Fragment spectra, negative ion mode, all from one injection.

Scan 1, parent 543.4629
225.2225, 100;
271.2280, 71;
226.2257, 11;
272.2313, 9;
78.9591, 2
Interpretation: The ion is C32H63O6-. Class: Fatty Acyls. Collision energy 50.
Peaks:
  m/z 225.2225 C15H29O-
  m/z 271.2280 C16H31O3-

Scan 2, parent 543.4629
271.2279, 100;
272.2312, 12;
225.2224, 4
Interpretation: The ion is C32H63O6-. Class: Fatty Acyls. Collision energy 30.
Peaks:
  m/z 225.2224 C15H29O-
  m/z 271.2279 C16H31O3-

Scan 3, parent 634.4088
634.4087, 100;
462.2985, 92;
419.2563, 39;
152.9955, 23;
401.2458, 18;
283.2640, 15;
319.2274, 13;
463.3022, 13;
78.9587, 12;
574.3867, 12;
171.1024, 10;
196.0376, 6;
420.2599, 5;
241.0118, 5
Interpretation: The ion is C32H61NO9P-. Class: Glycerophospholipids. Collision energy 25.
Peaks:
  m/z 78.9587 O3P-
  m/z 152.9955 C3H6O5P-
  m/z 171.1024 C9H15O3-
  m/z 196.0376 C5H11NO5P-
  m/z 241.0118 C6H10O8P-
  m/z 283.2640 C18H35O2-
  m/z 319.2274 C20H31O3-
  m/z 401.2458 C21H38O5P-
  m/z 419.2563 C21H40O6P-
  m/z 462.2985 C23H45NO6P-
  m/z 574.3867 C30H57NO7P- (loss of C2H4O2)
  m/z 634.4087 C32H61NO9P- precursor

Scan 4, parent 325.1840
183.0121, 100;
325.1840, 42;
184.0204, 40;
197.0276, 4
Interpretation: Ion C18H29O3S-, likely [M-H]- of C18H30O3S; structure open. Collision energy 50.
Ranked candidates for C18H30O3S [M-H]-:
  4-dodecan-3-ylbenzenesulfonic acid, CCCCCCCCCC(CC)c1ccc(S(=O)(=O)O)cc1 (0.07)
  Dodecylbenzenesulfonic acid, CCCCCCCCCCCCc1ccc(S(=O)(=O)O)cc1 (0.07)
  4-dodecan-2-ylbenzenesulfonic acid, CCCCCCCCCCC(C)c1ccc(S(=O)(=O)O)cc1 (0.06)
  not listed (0.80)
Peaks:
  m/z 183.0121 C8H7O3S-
  m/z 184.0204 C8H8O3S-•
  m/z 325.1840 C18H29O3S- precursor

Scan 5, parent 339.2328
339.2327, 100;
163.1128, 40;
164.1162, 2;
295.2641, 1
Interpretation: Ion C23H31O2-, likely [M-H]- of C23H32O2; structure open. Class: Benzene and substituted derivatives. Collision energy 25.
Ranked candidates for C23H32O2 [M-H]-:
  2,2`-Methylenebis(6-tert-butyl-p-cresol), Cc1cc(Cc2cc(C)cc(C(C)(C)C)c2O)c(O)c(C(C)(C)C)c1 (0.32)
  2-[(2-hydroxy-5-pentylphenyl)methyl]-4-pentylphenol, CCCCCc1ccc(O)c(Cc2cc(CCCCC)ccc2O)c1 (0.04)
  CCCCc1ccc(C)c(Cc2c(C)ccc(CCCC)c2O)c1O (0.03)
  not listed (0.61)
Peaks:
  m/z 163.1128 C11H15O-
  m/z 339.2327 C23H31O2- precursor

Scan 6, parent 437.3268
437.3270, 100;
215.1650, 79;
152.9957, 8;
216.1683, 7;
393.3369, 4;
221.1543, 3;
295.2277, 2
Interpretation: Ion C26H45O5-, likely [M-H]- of C26H46O5; structure open. Collision energy 20.
Peaks:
  m/z 215.1650 C12H23O3-
  m/z 393.3369 C25H45O3- (loss of CO2)
  m/z 437.3270 C26H45O5- precursor

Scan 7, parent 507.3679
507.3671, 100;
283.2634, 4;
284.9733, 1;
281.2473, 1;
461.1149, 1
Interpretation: The ion is C30H51O6-. Collision energy 10.
Peaks:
  m/z 281.2473 C18H33O2-
  m/z 283.2634 C18H35O2-
  m/z 507.3671 C30H51O6- precursor

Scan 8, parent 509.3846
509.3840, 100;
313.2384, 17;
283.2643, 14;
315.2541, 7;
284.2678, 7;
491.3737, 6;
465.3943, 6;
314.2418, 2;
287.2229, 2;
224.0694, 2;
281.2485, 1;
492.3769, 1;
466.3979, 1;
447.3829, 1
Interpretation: Ion C30H53O6-, likely [M-H]- of C30H54O6; structure open. Collision energy 25.
Peaks:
  m/z 281.2485 C18H33O2-
  m/z 283.2643 C18H35O2-
  m/z 287.2229 C16H31O4-
  m/z 313.2384 C18H33O4-
  m/z 315.2541 C18H35O4-
  m/z 447.3829 C29H51O3- (loss of CH2O3)
  m/z 465.3943 C29H53O4- (loss of CO2)
  m/z 491.3737 C30H51O5- (loss of H2O)
  m/z 509.3840 C30H53O6- precursor

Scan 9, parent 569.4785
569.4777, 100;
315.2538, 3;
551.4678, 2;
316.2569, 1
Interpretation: The ion is C34H65O6-. Collision energy 25.
Peaks:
  m/z 315.2538 C18H35O4-
  m/z 551.4678 C34H63O5- (loss of H2O)
  m/z 569.4777 C34H65O6- precursor

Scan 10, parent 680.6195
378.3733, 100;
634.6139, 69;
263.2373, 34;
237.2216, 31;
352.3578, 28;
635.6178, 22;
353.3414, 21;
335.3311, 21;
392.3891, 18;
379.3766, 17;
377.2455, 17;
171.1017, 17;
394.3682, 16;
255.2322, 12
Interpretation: The ion is C42H82NO5-. Class: Sphingolipids. Collision energy 30.
Peaks:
  m/z 171.1017 C9H15O3-
  m/z 237.2216 C16H29O-
  m/z 255.2322 C16H31O2-
  m/z 263.2373 C18H31O-
  m/z 335.3311 C23H43O-
  m/z 352.3578 C23H46NO-
  m/z 353.3414 C23H45O2-
  m/z 378.3733 C25H48NO-
  m/z 392.3891 C26H50NO-
  m/z 394.3682 C25H48NO2-
  m/z 634.6139 C41H80NO3- (loss of CH2O2)

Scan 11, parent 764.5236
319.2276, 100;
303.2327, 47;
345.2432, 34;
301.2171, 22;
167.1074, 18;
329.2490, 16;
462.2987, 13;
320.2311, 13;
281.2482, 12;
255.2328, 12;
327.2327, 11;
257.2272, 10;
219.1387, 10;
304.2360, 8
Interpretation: Lipid: PE 38:5 (C43H76NO8P, [M-H]-). Only the total of carbons and double bonds is known. Collision energy 25.
Peaks:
  m/z 167.1074 C10H15O2-
  m/z 219.1387 C14H19O2-
  m/z 255.2328 C16H31O2-
  m/z 257.2272 C19H29-
  m/z 281.2482 C18H33O2-
  m/z 301.2171 C20H29O2-
  m/z 303.2327 C20H31O2-
  m/z 319.2276 C20H31O3-
  m/z 327.2327 C22H31O2-
  m/z 329.2490 C22H33O2-
  m/z 345.2432 C22H33O3-
  m/z 462.2987 C23H45NO6P-

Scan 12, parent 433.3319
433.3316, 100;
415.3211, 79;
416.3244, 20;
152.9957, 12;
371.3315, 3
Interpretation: Ion C27H45O4-, likely [M-H]- of C27H46O4; structure open. Collision energy 25.
Peaks:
  m/z 371.3315 C26H43O- (loss of CH2O3)
  m/z 415.3211 C27H43O3- (loss of H2O)
  m/z 433.3316 C27H45O4- precursor

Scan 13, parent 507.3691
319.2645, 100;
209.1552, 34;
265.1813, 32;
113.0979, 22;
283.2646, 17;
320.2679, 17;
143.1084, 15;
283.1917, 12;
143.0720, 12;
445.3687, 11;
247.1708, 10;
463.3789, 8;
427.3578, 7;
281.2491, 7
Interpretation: Ion C30H51O6-, likely [M-H]- of C30H52O6; structure open. Collision energy 50.
Peaks:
  m/z 113.0979 C7H13O-
  m/z 143.0720 C7H11O3-
  m/z 143.1084 C8H15O2-
  m/z 209.1552 C13H21O2-
  m/z 247.1708 C16H23O2-
  m/z 265.1813 C16H25O3-
  m/z 281.2491 C18H33O2-
  m/z 283.1917 C16H27O4-
  m/z 283.2646 C18H35O2-
  m/z 319.2645 C21H35O2-
  m/z 427.3578 C29H47O2- (loss of CH4O4)
  m/z 445.3687 C29H49O3- (loss of CH2O3)
  m/z 463.3789 C29H51O4- (loss of CO2)

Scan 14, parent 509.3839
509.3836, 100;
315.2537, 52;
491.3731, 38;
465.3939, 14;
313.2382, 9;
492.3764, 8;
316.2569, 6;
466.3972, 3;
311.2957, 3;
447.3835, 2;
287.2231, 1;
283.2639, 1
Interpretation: Ion C30H53O6-, likely [M-H]- of C30H54O6; structure open. Collision energy 30.
Peaks:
  m/z 311.2957 C20H39O2-
  m/z 313.2382 C18H33O4-
  m/z 315.2537 C18H35O4-
  m/z 447.3835 C29H51O3- (loss of CH2O3)
  m/z 465.3939 C29H53O4- (loss of CO2)
  m/z 491.3731 C30H51O5- (loss of H2O)
  m/z 509.3836 C30H53O6- precursor

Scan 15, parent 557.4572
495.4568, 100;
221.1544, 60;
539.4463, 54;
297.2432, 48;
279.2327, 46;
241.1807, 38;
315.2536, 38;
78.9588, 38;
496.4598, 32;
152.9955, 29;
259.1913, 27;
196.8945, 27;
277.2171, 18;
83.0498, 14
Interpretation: Ion C36H61O4-, likely [M-H]- of C36H62O4; structure open. Collision energy 50.
Peaks:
  m/z 83.0498 C5H7O-
  m/z 221.1544 C14H21O2-
  m/z 241.1807 C14H25O3-
  m/z 259.1913 C14H27O4-
  m/z 277.2171 C18H29O2-
  m/z 279.2327 C18H31O2-
  m/z 297.2432 C18H33O3-
  m/z 315.2536 C18H35O4-
  m/z 495.4568 C35H59O- (loss of CH2O3)
  m/z 539.4463 C36H59O3- (loss of H2O)

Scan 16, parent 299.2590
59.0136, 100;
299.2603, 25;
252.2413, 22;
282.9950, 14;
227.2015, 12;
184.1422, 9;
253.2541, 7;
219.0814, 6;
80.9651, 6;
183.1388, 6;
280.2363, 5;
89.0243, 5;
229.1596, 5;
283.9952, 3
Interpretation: The ion is C18H35O3-. Collision energy 30.
Peaks:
  m/z 59.0136 C2H3O2-
  m/z 89.0243 C3H5O3-
  m/z 183.1388 C11H19O2-
  m/z 227.2015 C14H27O2- (loss of C4H8O)
  m/z 253.2541 C17H33O- (loss of CH2O2)
  m/z 299.2603 C18H35O3- precursor

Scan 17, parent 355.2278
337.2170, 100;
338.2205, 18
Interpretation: Ion C23H31O3-, likely [M-H]- of C23H32O3; structure open. Collision energy 25.
Ranked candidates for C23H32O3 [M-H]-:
  Cc1cc(O)c(C(C)(C)C)cc1C(O)c1cc(C(C)(C)C)c(O)cc1C (in silico) (0.15)
  Cc1cc(C(O)c2cc(C)c(O)c(C(C)(C)C)c2)cc(C(C)(C)C)c1O (in silico) (0.03)
  not listed (0.82)
Peaks:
  m/z 337.2170 C23H29O2- (loss of H2O)

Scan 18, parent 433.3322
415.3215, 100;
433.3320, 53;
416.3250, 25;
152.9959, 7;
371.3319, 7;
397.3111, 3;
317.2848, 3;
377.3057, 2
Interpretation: The ion is C27H45O4-. Collision energy 30.
Peaks:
  m/z 371.3319 C26H43O- (loss of CH2O3)
  m/z 415.3215 C27H43O3- (loss of H2O)
  m/z 433.3320 C27H45O4- precursor

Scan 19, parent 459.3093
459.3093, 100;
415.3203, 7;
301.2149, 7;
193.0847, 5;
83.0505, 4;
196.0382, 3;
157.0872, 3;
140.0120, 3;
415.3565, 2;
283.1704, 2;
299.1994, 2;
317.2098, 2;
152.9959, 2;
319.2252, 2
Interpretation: The ion is C26H44NaO5-. This ion alone may not settle the call. Collision energy 30.
Peaks:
  m/z 83.0505 C5H7O-
  m/z 140.0120 C6H4O4-•
  m/z 157.0872 C8H13O3-
  m/z 193.0847 C9H14NaO3-
  m/z 299.1994 C18H28NaO2-
  m/z 301.2149 C18H30NaO2-
  m/z 317.2098 C18H30NaO3-
  m/z 319.2252 C18H32NaO3-
  m/z 415.3203 C25H44NaO3- (loss of CO2)
  m/z 459.3093 C26H44NaO5- precursor

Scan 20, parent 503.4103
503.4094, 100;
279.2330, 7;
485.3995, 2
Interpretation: The ion is C32H55O4-. Collision energy 20.
Peaks:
  m/z 279.2330 C18H31O2-
  m/z 485.3995 C32H53O3- (loss of H2O)
  m/z 503.4094 C32H55O4- precursor

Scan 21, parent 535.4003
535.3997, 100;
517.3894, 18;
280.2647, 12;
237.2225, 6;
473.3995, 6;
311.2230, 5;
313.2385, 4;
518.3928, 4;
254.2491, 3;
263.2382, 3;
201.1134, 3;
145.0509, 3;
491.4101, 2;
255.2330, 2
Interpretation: Ion C32H55O6-, likely [M-H]- of C32H56O6; structure open. Collision energy 30.
Peaks:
  m/z 145.0509 C6H9O4-
  m/z 201.1134 C10H17O4-
  m/z 237.2225 C16H29O-
  m/z 255.2330 C16H31O2-
  m/z 263.2382 C18H31O-
  m/z 311.2230 C18H31O4-
  m/z 313.2385 C18H33O4-
  m/z 473.3995 C31H53O3- (loss of CH2O3)
  m/z 491.4101 C31H55O4- (loss of CO2)
  m/z 517.3894 C32H53O5- (loss of H2O)
  m/z 535.3997 C32H55O6- precursor

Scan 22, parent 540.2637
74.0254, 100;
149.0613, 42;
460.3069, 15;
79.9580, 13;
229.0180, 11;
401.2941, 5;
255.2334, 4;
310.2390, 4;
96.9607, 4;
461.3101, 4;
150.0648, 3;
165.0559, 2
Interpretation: Ion C27H42NO8S-, likely [M-H]- of C27H43NO8S; structure open. Class: Carboxylic acids and derivatives. Collision energy 50.
Peaks:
  m/z 74.0254 C2H4NO2-
  m/z 149.0613 C9H9O2-
  m/z 229.0180 C9H9O5S-
  m/z 255.2334 C16H31O2-
  m/z 310.2390 C18H32NO3-
  m/z 460.3069 C27H42NO5- (loss of SO3)

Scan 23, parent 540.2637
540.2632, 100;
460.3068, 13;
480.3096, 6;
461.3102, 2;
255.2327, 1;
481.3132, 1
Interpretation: Ion C27H42NO8S-, likely [M-H]- of C27H43NO8S; structure open. Class: Steroids and steroid derivatives. Collision energy 20.
Peaks:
  m/z 255.2327 C16H31O2-
  m/z 460.3068 C27H42NO5- (loss of SO3)
  m/z 540.2632 C27H42NO8S- precursor

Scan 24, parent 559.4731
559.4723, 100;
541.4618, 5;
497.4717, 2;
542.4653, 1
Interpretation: Ion C36H63O4-, likely [M-H]- of C36H64O4; structure open. Class: Fatty Acyls. Collision energy 25.
Ranked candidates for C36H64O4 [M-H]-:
  CCCCCCC1C=CC(CCCCCCCC(=O)O)C(C=CCCCCCCCC(=O)O)C1CCCCCC (0.12)
  CCCCCC1C=CC(CCCCCCCCC(=O)O)C(CC=CCCCCCCCC(=O)O)C1CCCCC (0.07)
  CCCCCCC=CC1C(CCCCCC)C=CC(CCCCCCCC(=O)O)C1CCCCCCCC(=O)O (0.06)
  not listed (0.75)
Peaks:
  m/z 497.4717 C35H61O- (loss of CH2O3)
  m/z 541.4618 C36H61O3- (loss of H2O)
  m/z 559.4723 C36H63O4- precursor

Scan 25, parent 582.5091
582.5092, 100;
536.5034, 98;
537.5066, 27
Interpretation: The ion is C35H68NO5-. Collision energy 10.
Peaks:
  m/z 536.5034 C34H66NO3- (loss of CH2O2)
  m/z 582.5092 C35H68NO5- precursor

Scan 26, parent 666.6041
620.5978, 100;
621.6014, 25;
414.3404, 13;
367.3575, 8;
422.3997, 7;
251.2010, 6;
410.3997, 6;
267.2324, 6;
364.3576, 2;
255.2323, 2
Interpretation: The ion is C41H80NO5-. Collision energy 20.
Peaks:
  m/z 251.2010 C16H27O2-
  m/z 267.2324 C17H31O2-
  m/z 367.3575 C24H47O2-
  m/z 410.3997 C26H52NO2-
  m/z 422.3997 C27H52NO2-
  m/z 620.5978 C40H78NO3- (loss of CH2O2)

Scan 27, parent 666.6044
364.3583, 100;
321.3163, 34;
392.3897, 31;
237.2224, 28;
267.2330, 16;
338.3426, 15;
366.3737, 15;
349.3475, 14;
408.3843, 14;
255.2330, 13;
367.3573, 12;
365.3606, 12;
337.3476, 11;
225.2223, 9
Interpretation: The ion is C41H80NO5-. Class: Sphingolipids. Collision energy 50.
Peaks:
  m/z 225.2223 C15H29O-
  m/z 237.2224 C16H29O-
  m/z 255.2330 C16H31O2-
  m/z 267.2330 C17H31O2-
  m/z 321.3163 C22H41O-
  m/z 337.3476 C23H45O-
  m/z 338.3426 C22H44NO-
  m/z 349.3475 C24H45O-
  m/z 364.3583 C24H46NO-
  m/z 366.3737 C24H48NO-
  m/z 367.3573 C24H47O2-
  m/z 392.3897 C26H50NO-
  m/z 408.3843 C26H50NO2-

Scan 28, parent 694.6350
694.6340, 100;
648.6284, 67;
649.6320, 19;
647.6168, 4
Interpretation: The ion is C43H84NO5-. Class: Sphingolipids. Collision energy 10.
Peaks:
  m/z 648.6284 C42H82NO3- (loss of CH2O2)
  m/z 694.6340 C43H84NO5- precursor

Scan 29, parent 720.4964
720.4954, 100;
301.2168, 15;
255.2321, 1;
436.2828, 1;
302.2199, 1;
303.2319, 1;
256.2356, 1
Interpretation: Ion C41H71NO7P-, likely [M-H]- of C41H72NO7P; structure open. Class: Glycerophospholipids. Collision energy 10.
Peaks:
  m/z 255.2321 C16H31O2-
  m/z 301.2168 C20H29O2-
  m/z 303.2319 C20H31O2-
  m/z 436.2828 C21H43NO6P-
  m/z 720.4954 C41H71NO7P- precursor

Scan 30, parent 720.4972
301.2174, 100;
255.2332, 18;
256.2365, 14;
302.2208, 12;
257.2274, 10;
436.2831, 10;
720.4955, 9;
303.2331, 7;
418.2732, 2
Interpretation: Ion C41H71NO7P-, likely [M-H]- of C41H72NO7P; structure open. Collision energy 20.
Peaks:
  m/z 255.2332 C16H31O2-
  m/z 257.2274 C19H29-
  m/z 301.2174 C20H29O2-
  m/z 303.2331 C20H31O2-
  m/z 436.2831 C21H43NO6P-
  m/z 720.4955 C41H71NO7P- precursor

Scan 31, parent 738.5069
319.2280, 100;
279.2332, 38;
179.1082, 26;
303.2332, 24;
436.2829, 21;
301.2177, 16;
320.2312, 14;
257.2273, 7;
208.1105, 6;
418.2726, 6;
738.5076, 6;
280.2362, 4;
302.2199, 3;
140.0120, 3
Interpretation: [M-H]- of PE 18:2_18:2, C41H74NO8P (rule-based lipid annotation). Double-bond positions are not determined. Collision energy 25.
Peaks:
  m/z 179.1082 C11H15O2-
  m/z 208.1105 C8H19NO3P-
  m/z 257.2273 C19H29-
  m/z 279.2332 C18H31O2-
  m/z 301.2177 C20H29O2-
  m/z 303.2332 C20H31O2-
  m/z 319.2280 C20H31O3-
  m/z 418.2726 C21H41NO5P-
  m/z 436.2829 C21H43NO6P-
  m/z 738.5076 C41H73NO8P- precursor

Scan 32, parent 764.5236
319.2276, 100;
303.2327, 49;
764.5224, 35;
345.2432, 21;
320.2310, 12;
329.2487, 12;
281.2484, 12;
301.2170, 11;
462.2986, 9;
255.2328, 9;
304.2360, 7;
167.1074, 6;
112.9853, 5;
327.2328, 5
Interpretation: Lipid: PE 38:5 (C43H76NO8P, [M-H]-). Only the total of carbons and double bonds is known. Collision energy 20.
Peaks:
  m/z 167.1074 C10H15O2-
  m/z 255.2328 C16H31O2-
  m/z 281.2484 C18H33O2-
  m/z 301.2170 C20H29O2-
  m/z 303.2327 C20H31O2-
  m/z 319.2276 C20H31O3-
  m/z 327.2328 C22H31O2-
  m/z 329.2487 C22H33O2-
  m/z 345.2432 C22H33O3-
  m/z 462.2986 C23H45NO6P-
  m/z 764.5224 C43H75NO8P- precursor

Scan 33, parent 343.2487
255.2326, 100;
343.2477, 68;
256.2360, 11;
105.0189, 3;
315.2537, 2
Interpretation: Ion C19H35O5-, likely [M-H]- of C19H36O5; structure open. Collision energy 10.
Ranked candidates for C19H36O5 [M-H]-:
  2-hexadecanoyloxy-3-hydroxypropanoic acid, CCCCCCCCCCCCCCCC(=O)OC(CO)C(=O)O (0.19)
  2,3-dihydroxypropanoyl hexadecanoate, CCCCCCCCCCCCCCCC(=O)OC(=O)C(O)CO (0.06)
  3-hexadecanoyloxy-2-hydroxypropanoic acid, CCCCCCCCCCCCCCCC(=O)OCC(O)C(=O)O (in silico) (0.03)
  not listed (0.72)
Peaks:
  m/z 255.2326 C16H31O2- (loss of C3H4O3)
  m/z 343.2477 C19H35O5- precursor

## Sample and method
Study organism: Homo sapiens
Title: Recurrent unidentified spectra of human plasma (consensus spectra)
